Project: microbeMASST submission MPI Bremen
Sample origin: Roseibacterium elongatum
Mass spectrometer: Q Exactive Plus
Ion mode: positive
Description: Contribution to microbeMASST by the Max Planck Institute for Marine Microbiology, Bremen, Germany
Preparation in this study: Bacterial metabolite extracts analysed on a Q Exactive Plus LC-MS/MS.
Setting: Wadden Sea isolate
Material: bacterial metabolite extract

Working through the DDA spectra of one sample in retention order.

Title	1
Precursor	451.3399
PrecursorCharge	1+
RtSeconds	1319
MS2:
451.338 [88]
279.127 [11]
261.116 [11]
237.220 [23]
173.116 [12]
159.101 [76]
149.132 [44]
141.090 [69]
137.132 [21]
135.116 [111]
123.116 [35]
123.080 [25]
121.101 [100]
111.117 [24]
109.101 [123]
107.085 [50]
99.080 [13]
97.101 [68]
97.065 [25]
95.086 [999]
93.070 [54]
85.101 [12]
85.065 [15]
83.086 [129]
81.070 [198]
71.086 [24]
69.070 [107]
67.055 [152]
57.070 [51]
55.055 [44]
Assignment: Composition C27H47O5+; not identified further. Possibly formed in the source.
Peak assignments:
  m/z 451.338 precursor
  m/z 159.101 C8H15O3+
  m/z 149.132 C11H17+
  m/z 141.090 C8H13O2+
  m/z 135.116 C10H15+
  m/z 121.101 C9H13+
  m/z 109.101 C8H13+
  m/z 107.085 C8H11+
  m/z 97.101 C7H13+
  m/z 95.086 C7H11+
  m/z 93.070 C7H9+
  m/z 83.086 C6H11+
  m/z 81.070 C6H9+
  m/z 69.070 C5H9+
  m/z 67.055 C5H7+
  m/z 57.070 C4H9+
  m/z 55.055 C4H7+

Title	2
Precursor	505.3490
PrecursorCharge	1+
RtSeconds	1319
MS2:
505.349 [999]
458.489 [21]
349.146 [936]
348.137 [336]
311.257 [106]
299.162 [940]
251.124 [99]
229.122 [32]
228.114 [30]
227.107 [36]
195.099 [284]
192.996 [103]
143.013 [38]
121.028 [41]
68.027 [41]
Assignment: Not annotated.

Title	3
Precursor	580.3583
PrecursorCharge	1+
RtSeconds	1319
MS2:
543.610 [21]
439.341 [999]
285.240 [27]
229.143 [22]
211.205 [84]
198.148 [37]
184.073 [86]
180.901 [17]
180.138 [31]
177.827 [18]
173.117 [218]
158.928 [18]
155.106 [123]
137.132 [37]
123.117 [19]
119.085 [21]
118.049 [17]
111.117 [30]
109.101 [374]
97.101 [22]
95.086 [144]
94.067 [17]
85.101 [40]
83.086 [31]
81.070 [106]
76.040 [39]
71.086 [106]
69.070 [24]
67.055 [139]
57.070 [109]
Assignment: Composition C28H55NO9P+; not identified further. Likely class: Glycerophospholipids.
Peak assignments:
  m/z 439.341 C26H47O5+
  m/z 211.205 C14H27O+
  m/z 184.073 C5H15NO4P+
  m/z 173.117 C9H17O3+
  m/z 155.106 C9H15O2+
  m/z 109.101 C8H13+
  m/z 95.086 C7H11+
  m/z 81.070 C6H9+
  m/z 71.086 C5H11+
  m/z 67.055 C5H7+
  m/z 57.070 C4H9+

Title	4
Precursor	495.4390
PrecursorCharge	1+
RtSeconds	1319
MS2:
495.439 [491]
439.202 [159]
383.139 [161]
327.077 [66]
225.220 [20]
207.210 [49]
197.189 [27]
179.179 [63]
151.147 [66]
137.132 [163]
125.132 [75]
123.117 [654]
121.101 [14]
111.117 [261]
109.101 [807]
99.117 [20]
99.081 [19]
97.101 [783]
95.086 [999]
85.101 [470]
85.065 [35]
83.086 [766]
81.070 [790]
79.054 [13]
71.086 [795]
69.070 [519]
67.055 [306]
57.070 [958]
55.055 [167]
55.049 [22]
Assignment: Composition C31H59O4+; not identified further. Likely class: Glycerolipids.
Peak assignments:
  m/z 495.439 precursor
  m/z 207.210 C15H27+
  m/z 179.179 C13H23+
  m/z 151.147 C11H19+
  m/z 137.132 C10H17+
  m/z 125.132 C9H17+
  m/z 111.117 C8H15+
  m/z 109.101 C8H13+
  m/z 97.101 C7H13+
  m/z 95.086 C7H11+
  m/z 85.101 C6H13+
  m/z 83.086 C6H11+
  m/z 81.070 C6H9+
  m/z 71.086 C5H11+
  m/z 69.070 C5H9+
  m/z 67.055 C5H7+
  m/z 57.070 C4H9+
  m/z 55.055 C4H7+

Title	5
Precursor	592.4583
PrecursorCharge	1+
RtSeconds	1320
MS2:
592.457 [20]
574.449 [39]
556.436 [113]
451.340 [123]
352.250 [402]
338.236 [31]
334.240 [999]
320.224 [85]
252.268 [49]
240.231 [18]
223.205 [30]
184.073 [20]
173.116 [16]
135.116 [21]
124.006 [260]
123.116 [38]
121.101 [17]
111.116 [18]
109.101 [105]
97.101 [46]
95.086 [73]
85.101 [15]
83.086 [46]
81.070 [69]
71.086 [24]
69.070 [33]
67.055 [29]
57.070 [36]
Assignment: C32H66NO6S+; most likely C32H65NO6S as [M+H]+. No structure assigned.
Peak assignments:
  m/z 592.457 precursor
  m/z 352.250 C17H38NO4S+
  m/z 334.240 C17H36NO3S+
  m/z 320.224 C16H34NO3S+
  m/z 252.268 C17H34N+
  m/z 124.006 C2H6NO3S+
  m/z 109.101 C8H13+
  m/z 97.101 C7H13+
  m/z 95.086 C7H11+
  m/z 83.086 C6H11+
  m/z 81.070 C6H9+
Chance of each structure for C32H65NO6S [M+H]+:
  CC(C)CCCCCCCCCCCC(O)C(CS(=O)(=O)O)NC(=O)C(O)CCCCCCCCCCC(C)C, p=23%
  CCCCCCCCCCCCCCC(O)C(CS(=O)(=O)O)NC(=O)C(O)CCCCCCCCCCCCC, p=3%
  none of these, p=74%

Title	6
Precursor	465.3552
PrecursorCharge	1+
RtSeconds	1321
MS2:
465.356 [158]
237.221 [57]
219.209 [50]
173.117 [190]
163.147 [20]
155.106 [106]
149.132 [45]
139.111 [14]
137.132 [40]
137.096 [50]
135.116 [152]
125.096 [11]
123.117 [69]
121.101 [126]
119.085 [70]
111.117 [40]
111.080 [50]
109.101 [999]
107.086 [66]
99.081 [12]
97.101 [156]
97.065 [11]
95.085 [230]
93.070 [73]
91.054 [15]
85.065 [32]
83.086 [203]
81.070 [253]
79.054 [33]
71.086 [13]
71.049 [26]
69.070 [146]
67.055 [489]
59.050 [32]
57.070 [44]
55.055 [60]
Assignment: Composition C28H49O5+; not identified further. Possibly formed in the source.
Peak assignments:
  m/z 465.356 precursor
  m/z 237.221 C16H29O+
  m/z 173.117 C9H17O3+
  m/z 155.106 C9H15O2+
  m/z 149.132 C11H17+
  m/z 137.096 C9H13O+
  m/z 135.116 C10H15+
  m/z 121.101 C9H13+
  m/z 119.085 C9H11+
  m/z 111.080 C7H11O+
  m/z 109.101 C8H13+
  m/z 107.086 C8H11+
  m/z 97.101 C7H13+
  m/z 95.085 C7H11+
  m/z 93.070 C7H9+
  m/z 83.086 C6H11+
  m/z 81.070 C6H9+
  m/z 69.070 C5H9+
  m/z 67.055 C5H7+
  m/z 57.070 C4H9+
  m/z 55.055 C4H7+

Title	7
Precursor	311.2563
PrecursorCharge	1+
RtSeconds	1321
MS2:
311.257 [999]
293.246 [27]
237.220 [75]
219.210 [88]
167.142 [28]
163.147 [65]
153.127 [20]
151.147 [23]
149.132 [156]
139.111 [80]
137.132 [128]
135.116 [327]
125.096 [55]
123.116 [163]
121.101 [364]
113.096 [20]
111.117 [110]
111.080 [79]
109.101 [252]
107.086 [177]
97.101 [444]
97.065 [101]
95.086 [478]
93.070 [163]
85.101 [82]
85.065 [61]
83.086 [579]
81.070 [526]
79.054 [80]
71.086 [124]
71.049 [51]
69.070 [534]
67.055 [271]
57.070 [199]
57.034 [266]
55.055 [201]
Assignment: Composition C19H35O3+; not identified further. Likely class: Glycerolipids. Possibly formed in the source.
Peak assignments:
  m/z 311.257 precursor
  m/z 293.246 C19H33O2+
  m/z 219.210 C16H27+
  m/z 167.142 C11H19O+
  m/z 163.147 C12H19+
  m/z 149.132 C11H17+
  m/z 139.111 C9H15O+
  m/z 137.132 C10H17+
  m/z 135.116 C10H15+
  m/z 125.096 C8H13O+
  m/z 121.101 C9H13+
  m/z 111.117 C8H15+
  m/z 111.080 C7H11O+
  m/z 109.101 C8H13+
  m/z 107.086 C8H11+
  m/z 97.101 C7H13+
  m/z 97.065 C6H9O+
  m/z 95.086 C7H11+
  m/z 93.070 C7H9+
  m/z 85.101 C6H13+
  m/z 85.065 C5H9O+
  m/z 83.086 C6H11+
  m/z 81.070 C6H9+
  m/z 79.054 C6H7+
  m/z 71.086 C5H11+
  m/z 71.049 C4H7O+
  m/z 69.070 C5H9+
  m/z 67.055 C5H7+
  m/z 57.070 C4H9+
  m/z 57.034 C3H5O+
  m/z 55.055 C4H7+

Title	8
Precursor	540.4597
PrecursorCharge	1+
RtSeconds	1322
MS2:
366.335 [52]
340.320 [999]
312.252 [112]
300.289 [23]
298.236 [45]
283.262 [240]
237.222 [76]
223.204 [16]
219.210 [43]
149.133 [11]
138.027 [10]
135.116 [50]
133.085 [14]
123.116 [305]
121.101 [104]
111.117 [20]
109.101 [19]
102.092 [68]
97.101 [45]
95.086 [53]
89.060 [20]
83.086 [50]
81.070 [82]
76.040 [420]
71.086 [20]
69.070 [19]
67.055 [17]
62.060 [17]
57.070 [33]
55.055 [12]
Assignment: Best ion formula, uncertain: C32H62NO5+.
Peak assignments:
  m/z 340.320 C21H42NO2+
  m/z 312.252 C18H34NO3+
  m/z 298.236 C17H32NO3+
  m/z 283.262 C18H35O2+
  m/z 237.222 C16H29O+
  m/z 219.210 C16H27+
  m/z 135.116 C10H15+
  m/z 121.101 C9H13+
  m/z 97.101 C7H13+
  m/z 95.086 C7H11+
  m/z 83.086 C6H11+
  m/z 81.070 C6H9+

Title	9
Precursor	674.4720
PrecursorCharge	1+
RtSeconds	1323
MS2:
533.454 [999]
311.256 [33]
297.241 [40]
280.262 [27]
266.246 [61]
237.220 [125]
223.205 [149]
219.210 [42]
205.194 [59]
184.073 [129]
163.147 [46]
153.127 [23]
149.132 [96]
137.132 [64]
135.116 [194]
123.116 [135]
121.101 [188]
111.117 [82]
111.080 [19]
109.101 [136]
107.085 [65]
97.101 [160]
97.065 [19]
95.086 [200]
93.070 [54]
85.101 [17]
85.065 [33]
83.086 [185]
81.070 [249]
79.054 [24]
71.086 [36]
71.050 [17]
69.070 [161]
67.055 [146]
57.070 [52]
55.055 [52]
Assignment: Composition C36H69NO8P+; not identified further.
Peak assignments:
  m/z 533.454 C34H61O4+
  m/z 297.241 C18H33O3+
  m/z 237.220 C16H29O+
  m/z 223.205 C15H27O+
  m/z 219.210 C16H27+
  m/z 205.194 C15H25+
  m/z 184.073 C5H15NO4P+
  m/z 163.147 C12H19+
  m/z 149.132 C11H17+
  m/z 137.132 C10H17+
  m/z 135.116 C10H15+
  m/z 121.101 C9H13+
  m/z 111.117 C8H15+
  m/z 109.101 C8H13+
  m/z 107.085 C8H11+
  m/z 97.101 C7H13+
  m/z 95.086 C7H11+
  m/z 93.070 C7H9+
  m/z 83.086 C6H11+
  m/z 81.070 C6H9+
  m/z 69.070 C5H9+
  m/z 67.055 C5H7+
  m/z 57.070 C4H9+
  m/z 55.055 C4H7+

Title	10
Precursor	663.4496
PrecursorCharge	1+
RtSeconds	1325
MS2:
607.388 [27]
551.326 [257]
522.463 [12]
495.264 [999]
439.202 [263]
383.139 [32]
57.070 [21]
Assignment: Tris(2,4-di-tert-butylphenyl)phosphate, C42H63O4P, [M+H]+, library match (level 2). SMILES CC(C)(C)c1ccc(OP(=O)(Oc2ccc(C(C)(C)C)cc2C(C)(C)C)Oc2ccc(C(C)(C)C)cc2C(C)(C)C)c(C(C)(C)C)c1 Stereochemistry is not determined.
Peak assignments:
  m/z 551.326 C34H48O4P+
  m/z 495.264 C30H40O4P+
  m/z 439.202 C26H32O4P+
  m/z 383.139 C22H24O4P+

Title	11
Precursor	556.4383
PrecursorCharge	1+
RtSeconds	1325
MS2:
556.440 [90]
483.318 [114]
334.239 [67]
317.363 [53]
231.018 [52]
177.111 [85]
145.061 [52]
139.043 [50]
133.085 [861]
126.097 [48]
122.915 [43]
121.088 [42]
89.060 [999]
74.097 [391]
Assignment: Composition C28H62NO9+; not identified further.
Peak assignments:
  m/z 556.440 precursor
  m/z 177.111 C8H17O4+
  m/z 133.085 C6H13O3+
  m/z 89.060 C4H9O2+

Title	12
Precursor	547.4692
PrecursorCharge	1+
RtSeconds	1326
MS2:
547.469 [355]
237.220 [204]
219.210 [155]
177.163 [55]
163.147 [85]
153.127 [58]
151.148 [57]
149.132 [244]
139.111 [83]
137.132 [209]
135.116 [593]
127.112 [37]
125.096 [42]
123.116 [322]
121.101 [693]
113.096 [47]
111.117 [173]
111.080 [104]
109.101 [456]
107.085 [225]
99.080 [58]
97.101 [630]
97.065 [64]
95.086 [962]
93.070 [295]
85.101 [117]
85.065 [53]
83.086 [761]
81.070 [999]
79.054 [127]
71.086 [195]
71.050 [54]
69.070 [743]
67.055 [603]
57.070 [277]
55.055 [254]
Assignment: Composition C35H63O4+; not identified further. Likely class: Glycerolipids.
Peak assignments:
  m/z 547.469 precursor
  m/z 237.220 C16H29O+
  m/z 219.210 C16H27+
  m/z 177.163 C13H21+
  m/z 163.147 C12H19+
  m/z 153.127 C10H17O+
  m/z 151.148 C11H19+
  m/z 149.132 C11H17+
  m/z 139.111 C9H15O+
  m/z 137.132 C10H17+
  m/z 135.116 C10H15+
  m/z 125.096 C8H13O+
  m/z 121.101 C9H13+
  m/z 113.096 C7H13O+
  m/z 111.117 C8H15+
  m/z 111.080 C7H11O+
  m/z 109.101 C8H13+
  m/z 107.085 C8H11+
  m/z 99.080 C6H11O+
  m/z 97.101 C7H13+
  m/z 97.065 C6H9O+
  m/z 95.086 C7H11+
  m/z 93.070 C7H9+
  m/z 85.101 C6H13+
  m/z 85.065 C5H9O+
  m/z 83.086 C6H11+
  m/z 81.070 C6H9+
  m/z 79.054 C6H7+
  m/z 71.086 C5H11+
  m/z 71.050 C4H7O+
  m/z 69.070 C5H9+
  m/z 67.055 C5H7+
  m/z 57.070 C4H9+
  m/z 55.055 C4H7+
